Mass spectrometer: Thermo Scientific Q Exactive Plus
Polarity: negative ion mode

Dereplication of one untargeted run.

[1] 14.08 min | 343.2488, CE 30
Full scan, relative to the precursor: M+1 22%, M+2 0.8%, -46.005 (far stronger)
297.243:100 "C18H33O3-"
256.130:5
152.195:5
130.957:5
69.886:7
ID: The ion is C19H35O5-. Likely class: Fatty Acyls. Estimated probability 1.00.

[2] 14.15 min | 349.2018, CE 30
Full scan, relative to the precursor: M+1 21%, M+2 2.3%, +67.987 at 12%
349.202:100 "C20H29O5- (precursor)"
333.908:1
305.212:4 "C19H29O3-"
155.144:3 "C10H19O-"
121.029:28 "C7H5O2-"
120.022:1
88.040:1
59.014:2 "C2H3O2-"
ID: C20H29O5-; most likely C20H30O5 as [M-H]-. No structure assigned. Likely class: Benzene and substituted derivatives. Estimated probability 0.80.
Possible structures for C20H30O5 [M-H]- (probability): CCCCCCCCCCOCCOC(=O)c1ccc(C(=O)O)cc1 (in silico) (0.14) | not listed (0.86)

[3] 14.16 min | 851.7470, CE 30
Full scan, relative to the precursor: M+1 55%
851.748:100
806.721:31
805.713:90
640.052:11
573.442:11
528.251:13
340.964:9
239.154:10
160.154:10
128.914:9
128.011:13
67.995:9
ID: Unknown.

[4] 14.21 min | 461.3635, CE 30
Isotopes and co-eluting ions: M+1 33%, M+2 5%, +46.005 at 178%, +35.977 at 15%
461.363:68 "C29H49O4- (precursor)"
446.339:4
164.080:3
163.076:100 "C10H11O2-"
ID: The ion is C29H49O4-. Likely class: Prenol lipids. Estimated probability 1.00.

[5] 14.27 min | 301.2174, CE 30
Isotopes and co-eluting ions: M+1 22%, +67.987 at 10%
301.217:100 "C20H29O2- (precursor)"
257.227:25 "C19H29-"
231.171:3
203.181:6 "C15H23-"
59.014:8 "C2H3O2-"
ID: Lipid FA 20:5 (C20H30O2, [M-H]-); chains and positions are not fixed. Estimated probability 0.91.

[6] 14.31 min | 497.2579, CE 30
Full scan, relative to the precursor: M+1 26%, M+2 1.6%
497.257:100 "C26H41O7S- (precursor)"
445.318:2
418.306:3
417.300:17 "C26H41O4-"
340.219:2
243.033:5 "C10H11O5S-"
163.076:16 "C10H11O2-"
150.069:2
96.960:4 "HO4S-"
80.965:3 "HO3S-"
80.084:2
79.957:56
50.965:2
ID: C26H41O7S-; most likely C26H42O7S as [M-H]-. No structure assigned. Estimated probability 1.00.
Possible structures for C26H42O7S [M-H]- (probability): Cc1c(C)c2c(c(C)c1OS(=O)(=O)O)CCC(C)(CCCC(C)CCCC(C)CCC(=O)O)O2 (in silico) (0.21) | not listed (0.79)

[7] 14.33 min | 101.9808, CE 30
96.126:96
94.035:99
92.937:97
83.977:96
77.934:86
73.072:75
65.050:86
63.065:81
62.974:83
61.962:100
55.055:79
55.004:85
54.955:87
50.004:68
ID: Unassigned.

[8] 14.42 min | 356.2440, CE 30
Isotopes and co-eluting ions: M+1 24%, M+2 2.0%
341.208:9
338.223:3
299.162:3
271.228:31 "C16H31O3-"
225.223:10 "C15H29O-"
180.111:3
179.108:2
178.096:3
84.991:7
84.009:100 "C3H2NO2-"
61.988:53
ID: Formula only (level 4): ion C19H34NO5-; adduct uncertain.
